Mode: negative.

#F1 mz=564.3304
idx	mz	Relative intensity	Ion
1	56.0356	56
2	70.9128	61
3	279.2328	943	C18H31O2-
4	504.3095	1000	C25H47NO7P- (C2H4O2 lost)
Annotation: Fragments are those of a lysophosphatidylcholine. Mass fits LPC 18:2, C26H50NO7P, as [M+HCOO]-. Retention time: 1.6 min. CE 21.5.

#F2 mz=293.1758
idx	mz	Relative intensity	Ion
1	200.8582	400
2	221.1545	615	C14H21O2- (C3H4O2 lost)
3	236.1048	1000	C13H16O4-•
4	293.1766	587	C17H25O4- precursor
Annotation: The ion is C17H25O4-. Retention time: 2.6 min. CE 21.5.

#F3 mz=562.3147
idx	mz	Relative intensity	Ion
1	70.8891	107
2	70.8933	125
3	76.9708	32
4	87.9079	35
5	270.3161	42	C18H40N-
6	277.2167	437	C18H29O2-
7	423.9230	38
8	502.2932	1000	C25H45NO7P- (C2H4O2 lost)
Annotation: lysophosphatidylcholine; LPC 18:3; C26H48NO7P; [M+HCOO]-. Retention time: 1.7 min. CE 21.5.

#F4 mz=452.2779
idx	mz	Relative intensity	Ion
1	196.0376	83	C5H11NO5P-
2	255.2055	52
3	255.2325	1000	C16H31O2-
4	452.2779	856	C21H43NO7P- precursor
Annotation: Fragments are those of a lysophosphatidylethanolamine. Mass fits LPE 16:0, C21H44NO7P, as [M-H]-. Retention time: 2.4 min. CE 21.5.

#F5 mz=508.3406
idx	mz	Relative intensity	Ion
1	56.8896	49
2	112.0916	49
3	196.0372	127	C5H11NO5P-
4	301.1671	52
5	311.2950	882	C20H39O2-
6	402.1672	55
7	484.9011	59
8	508.3402	1000	C25H51NO7P- precursor
Annotation: [M-H]- of LPE 20:0, C25H52NO7P (rule-based lipid annotation). Retention time: 6.5 min. CE 21.5.

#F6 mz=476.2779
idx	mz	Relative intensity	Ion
1	52.9209	48
2	196.0371	92	C5H11NO5P-
3	279.2327	1000	C18H31O2-
4	476.2779	830	C23H43NO7P- precursor
Annotation: C23H43NO7P-; most likely C23H44NO7P as [M-H]-. No structure assigned. Class: Glycerophospholipids. Retention time: 2.3 min. CE 21.5.

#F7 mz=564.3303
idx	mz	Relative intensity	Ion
1	56.0356	55
2	279.2326	369	C18H31O2-
3	504.3093	1000	C25H47NO7P- (C2H4O2 lost)
Annotation: Lipid: LPC 18:2 (C26H50NO7P, [M+HCOO]-). Retention time: 2.2 min. CE 21.5.

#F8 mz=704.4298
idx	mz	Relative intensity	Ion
1	60.9650	39
2	212.2417	35
3	247.1699	396	C16H23O2-
4	277.2174	1000	C18H29O2-
5	278.0349	41
6	298.6803	39
7	307.8784	42
8	444.2140	67	C21H35NO7P-
9	476.4265	47	C34H54N-
10	704.4285	242	C39H63NO8P- precursor
Annotation: Lipid PE 34:7 (C39H64NO8P, [M-H]-); chains and positions are not fixed. Retention time: 7.9 min. CE 21.5.

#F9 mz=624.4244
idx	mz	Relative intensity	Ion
1	339.3261	230	C22H43O2-
2	564.4034	1000	C29H59NO7P- (C2H4O2 lost)
Annotation: lysophosphatidylcholine; LPC 22:0; C30H62NO7P; [M+HCOO]-. Retention time: 8.6 min. CE 21.5.

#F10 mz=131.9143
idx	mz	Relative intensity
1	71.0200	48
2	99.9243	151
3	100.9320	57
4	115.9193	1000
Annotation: Unknown. Retention time: 5.1 min. CE 21.5.

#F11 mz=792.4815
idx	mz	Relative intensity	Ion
1	70.0145	358
2	84.0822	35
3	203.1799	48	C15H23-
4	247.1699	656	C16H23O2-
5	255.3127	35
6	277.2169	1000	C18H29O2-
7	472.2457	49	C23H39NO7P-
8	502.2909	59
9	732.4600	961	C41H67NO8P- (C2H4O2 lost)
10	780.4931	46
Annotation: PC 16:4_18:3, C42H70NO8P, [M+HCOO]-; phosphatidylcholine by its class-specific fragments. Retention time: 7.7 min. CE 21.5.

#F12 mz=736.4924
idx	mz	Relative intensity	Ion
1	152.9946	83
2	277.1862	36
3	277.2169	646	C18H29O2-
4	279.2328	679	C18H31O2-
5	441.2672	24
6	456.2516	38	C23H39NO6P-
7	532.4855	26
8	539.6073	25
9	542.2790	23
10	736.4929	1000	C41H71NO8P- precursor
Annotation: C41H71NO8P-; most likely C41H72NO8P as [M-H]-. No structure assigned. Class: Glycerophospholipids. Retention time: 8.6 min. CE 21.5.

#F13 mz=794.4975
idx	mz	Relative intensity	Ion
1	203.1801	67	C15H23-
2	247.1699	904	C16H23O2-
3	279.2327	764	C18H31O2-
4	504.3127	93
5	734.4759	1000	C41H69NO8P- (C2H4O2 lost)
6	748.5479	35
Annotation: Level 3: PC 16:4_18:2 | C42H72NO8P | [M+HCOO]-. Retention time: 8.8 min. CE 21.5.

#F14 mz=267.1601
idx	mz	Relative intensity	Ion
1	81.9100	124
2	87.0288	108
3	96.8542	124
4	221.1540	1000	C14H21O2- (CH2O2 lost)
5	223.1699	168	C14H23O2- (CO2 lost)
6	267.1613	263	C15H23O4- precursor
Annotation: The ion is C15H23O4-. Retention time: 1.8 min. CE 21.5.

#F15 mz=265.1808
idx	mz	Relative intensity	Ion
1	55.8912	104
2	70.8890	363
3	70.8933	251
4	107.8872	105
5	131.0398	125
6	219.1748	1000	C15H23O- (CH2O2 lost)
Annotation: The ion is C16H25O3-. Retention time: 3.6 min. CE 21.5.

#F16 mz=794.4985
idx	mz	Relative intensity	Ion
1	71.9323	58
2	204.9788	58
3	249.1856	384	C16H25O2-
4	277.2169	867	C18H29O2-
5	303.8866	56
6	455.9168	54
7	474.2601	78
8	477.8102	56
9	547.9039	58
10	734.4771	1000	C41H69NO8P- (C2H4O2 lost)
Annotation: phosphatidylcholine; PC 16:3_18:3; C42H72NO8P; [M+HCOO]-. Retention time: 8.2 min. CE 21.5.

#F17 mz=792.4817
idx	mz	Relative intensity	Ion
1	63.0923	43
2	247.1701	361	C16H23O2-
3	277.2171	1000	C18H29O2-
4	440.3826	45
5	472.2478	77	C23H39NO7P-
6	732.4604	821	C41H67NO8P- (C2H4O2 lost)
7	747.7433	46
8	773.3019	53
Annotation: Level 3: PC 16:4_18:3 | C42H70NO8P | [M+HCOO]-. Retention time: 7.3 min. CE 21.5.

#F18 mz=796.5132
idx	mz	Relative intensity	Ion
1	110.9542	60
2	164.9488	58
3	235.9539	73
4	248.0591	68
5	251.2013	406	C16H27O2-
6	277.2172	650	C18H29O2-
7	279.2327	148	C18H31O2-
8	411.2381	68	C22H35O7-
9	736.4943	1000
Annotation: Fragments are those of a phosphatidylcholine. Mass fits PC 16:2_18:3, C42H74NO8P, as [M+HCOO]-. Retention time: 9.0 min. CE 21.5.

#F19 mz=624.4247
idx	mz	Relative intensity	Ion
1	222.1777	45
2	339.3277	271
3	406.7970	36
4	564.4033	1000	C29H59NO7P- (C2H4O2 lost)
Annotation: The ion is C31H63NO9P-. Class: Glycerophospholipids. Retention time: 8.2 min. CE 21.5.

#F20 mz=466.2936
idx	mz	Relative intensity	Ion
1	196.0370	86	C5H11NO5P-
2	269.2484	899	C17H33O2-
3	466.2937	1000	C22H45NO7P- precursor
Annotation: Fragments are those of a lysophosphatidylethanolamine. Mass fits LPE 17:0, C22H46NO7P, as [M-H]-. Retention time: 3.3 min. CE 21.5.

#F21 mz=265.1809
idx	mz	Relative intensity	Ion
1	67.0881	158
2	115.0239	181
3	219.1746	1000	C15H23O- (CH2O2 lost)
4	220.1196	200
Annotation: The ion is C16H25O3-. Retention time: 3.8 min. CE 21.5.

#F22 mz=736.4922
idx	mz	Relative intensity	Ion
1	152.9951	70	C3H6O5P-
2	268.8299	44
3	277.2172	793	C18H29O2-
4	279.2326	766	C18H31O2-
5	370.1391	49
6	736.4923	1000	C41H71NO8P- precursor
Annotation: C41H71NO8P-; most likely C41H72NO8P as [M-H]-. No structure assigned. Class: Glycerophospholipids. Retention time: 8.4 min. CE 21.5.

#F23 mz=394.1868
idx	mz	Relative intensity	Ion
1	112.0024	47
2	195.9992	31
3	225.9975	314
4	294.1717	36
5	334.1659	1000	C18H24NO5- (C2H4O2 lost)
6	394.1877	54	C20H28NO7- precursor
Annotation: The ion is C20H28NO7-. This ion alone may not settle the call. Retention time: 1.4 min. CE 21.5.

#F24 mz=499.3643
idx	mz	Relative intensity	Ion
1	125.0957	628
2	170.9261	125
3	187.0965	407	C9H15O4-
4	243.1236	460	C12H19O5-
5	255.2323	740	C16H31O2-
6	261.1346	533	C12H21O6-
7	427.1659	129
8	499.3632	1000	C28H51O7- precursor
Annotation: The ion is C28H51O7-. Class: Glycerolipids. Retention time: 6.3 min. CE 21.5.

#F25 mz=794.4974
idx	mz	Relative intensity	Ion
1	247.1700	319	C16H23O2-
2	277.2178	73	C18H29O2-
3	279.2327	980	C18H31O2-
4	468.1417	43	C21H27NO9P-
5	472.2458	125	C23H39NO7P-
6	734.4766	1000	C41H69NO8P- (C2H4O2 lost)
7	736.3012	49
Annotation: Head-group and chain ions give phosphatidylcholine: PC 16:4_18:2, C42H72NO8P, [M+HCOO]-. Retention time: 8.4 min. CE 21.5.

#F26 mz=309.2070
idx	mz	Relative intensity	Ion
1	155.1060	141
2	171.1016	147	C9H15O3-
3	209.1172	144	C12H17O3-
4	291.1966	694	C18H27O3- (H2O lost)
5	309.2080	1000	C18H29O4- precursor
Annotation: C18H29O4-; most likely C18H30O4 as [M-H]-. No structure assigned. Retention time: 1.5 min. CE 21.5.

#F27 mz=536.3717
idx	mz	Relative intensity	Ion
1	67.9302	23
2	117.0564	24
3	196.0371	59	C5H11NO5P-
4	339.3267	770	C22H43O2-
5	343.7038	25
6	399.9461	30
7	413.2761	27
8	502.3912	31
9	536.3718	1000	C27H55NO7P- precursor
Annotation: [M-H]- of LPE 22:0, C27H56NO7P (rule-based lipid annotation). Retention time: 8.5 min. CE 21.5.

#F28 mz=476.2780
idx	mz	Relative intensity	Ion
1	196.0367	30
2	279.2328	1000	C18H31O2-
3	476.2780	401	C23H43NO7P- precursor
Annotation: C23H43NO7P-; most likely C23H44NO7P as [M-H]-. No structure assigned. Class: Glycerophospholipids. Retention time: 1.9 min. CE 21.5.

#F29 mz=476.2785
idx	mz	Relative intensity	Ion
1	214.0476	33
2	279.2327	1000	C18H31O2-
3	476.2782	397	C23H43NO7P- precursor
Annotation: lysophosphatidylethanolamine; LPE 18:2; C23H44NO7P; [M-H]-. Retention time: 1.7 min. CE 21.5.

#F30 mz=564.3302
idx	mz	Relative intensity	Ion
1	56.0356	57
2	279.2327	579	C18H31O2-
3	504.3094	1000	C25H47NO7P- (C2H4O2 lost)
Annotation: Lipid: LPC 18:2 (C26H50NO7P, [M+HCOO]-). Double-bond position and branching are not determined. Retention time: 1.8 min. CE 21.5.

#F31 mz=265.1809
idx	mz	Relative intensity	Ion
1	70.8898	130
2	70.8940	84
3	73.0646	41
4	142.9472	43
5	160.1661	42
6	203.8601	43
7	219.1747	1000	C15H23O- (CH2O2 lost)
8	222.9257	39
Annotation: The ion is C16H25O3-. Retention time: 3.4 min. CE 21.5.

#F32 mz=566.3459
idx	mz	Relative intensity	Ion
1	54.9933	37
2	70.9331	198
3	130.0204	33
4	213.9918	31
5	281.2474	344	C18H33O2-
6	506.3251	1000	C25H49NO7P- (C2H4O2 lost)
Annotation: Fragments are those of a lysophosphatidylcholine. Mass fits LPC 18:1, C26H52NO7P, as [M+HCOO]-. Retention time: 2.9 min. CE 21.5.

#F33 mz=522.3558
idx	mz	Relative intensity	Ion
1	58.0408	59
2	196.0373	62	C5H11NO5P-
3	227.8965	41
4	265.1898	43
5	305.8686	45
6	325.3108	936	C21H41O2-
7	350.9247	41
8	358.1113	48
9	495.4292	46
10	522.3563	1000	C26H53NO7P- precursor
Annotation: [M-H]- of LPE 21:0, C26H54NO7P (rule-based lipid annotation). Retention time: 7.6 min. CE 21.5.

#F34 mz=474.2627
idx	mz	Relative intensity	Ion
1	196.0368	44	C5H11NO5P-
2	277.2169	1000	C18H29O2-
3	325.1835	37
4	474.2626	495	C23H41NO7P- precursor
Annotation: [M-H]- of LPE 18:3, C23H42NO7P (rule-based lipid annotation). Retention time: 1.8 min. CE 21.5.

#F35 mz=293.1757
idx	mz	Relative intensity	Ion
1	72.0736	89
2	85.9270	101
3	156.0700	114
4	200.8577	341
5	221.1540	622	C14H21O2- (C3H4O2 lost)
6	236.1047	1000	C13H16O4-•
7	293.1770	676	C17H25O4- precursor
Annotation: C17H25O4-; most likely C17H26O4 as [M-H]-. No structure assigned. Retention time: 2.4 min. CE 21.5.
Possible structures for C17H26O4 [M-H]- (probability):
CC(C)(C)C1=CC(O)(CCC(=O)O)C=C(C(C)(C)C)C1=O (0.35)
CCOC(=O)C1=CC(O)(C(C)(C)C)C(=O)C(C(C)(C)C)=C1 (0.04)
(3,5-ditert-butyl-4-hydroxyphenyl) 3-hydroxypropanoate, CC(C)(C)c1cc(OC(=O)CCO)cc(C(C)(C)C)c1O (0.04)
not listed (0.57)

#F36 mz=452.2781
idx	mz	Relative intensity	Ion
1	196.0374	75	C5H11NO5P-
2	255.2054	34
3	255.2327	1000	C16H31O2-
4	452.2781	918	C21H43NO7P- precursor
Annotation: LPE 16:0, C21H44NO7P, [M-H]-; lysophosphatidylethanolamine by its class-specific fragments. Retention time: 2.9 min. CE 21.5.

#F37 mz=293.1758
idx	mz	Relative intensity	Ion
1	200.8581	627
2	221.1541	627	C14H21O2- (C3H4O2 lost)
3	236.1057	1000	C13H16O4-•
4	293.1762	799	C17H25O4- precursor
Annotation: The ion is C17H25O4-. Retention time: 5.9 min. CE 21.5.

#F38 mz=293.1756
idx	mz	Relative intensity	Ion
1	71.0123	59
2	71.0534	242
3	133.1289	43
4	152.0721	42
5	200.8579	386
6	220.1462	99
7	221.1541	575	C14H21O2- (C3H4O2 lost)
8	236.1048	1000	C13H16O4-•
9	250.8968	54
10	293.1770	486	C17H25O4- precursor
Annotation: C17H25O4-; most likely C17H26O4 as [M-H]-. No structure assigned. Retention time: 3.3 min. CE 21.5.
Possible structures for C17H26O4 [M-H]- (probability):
CC(C)(C)C1=CC(O)(CCC(=O)O)C=C(C(C)(C)C)C1=O (0.35)
CCOC(=O)C1=CC(O)(C(C)(C)C)C(=O)C(C(C)(C)C)=C1 (0.04)
(3,5-ditert-butyl-4-hydroxyphenyl) 3-hydroxypropanoate, CC(C)(C)c1cc(OC(=O)CCO)cc(C(C)(C)C)c1O (0.04)
not listed (0.57)

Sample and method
Sample origin: Solanum lycopersicum
Instrument: Thermo Q Exactive Plus Orbitrap
Preparation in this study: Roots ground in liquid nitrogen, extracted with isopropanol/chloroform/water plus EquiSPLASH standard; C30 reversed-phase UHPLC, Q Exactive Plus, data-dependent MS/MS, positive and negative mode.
Treatment: hypoxia (48 h waterlogging)
Method: C30 reversed phase, negative mode
Extract: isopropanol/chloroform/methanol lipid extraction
Material: roots
Strain: Moneymaker
Title: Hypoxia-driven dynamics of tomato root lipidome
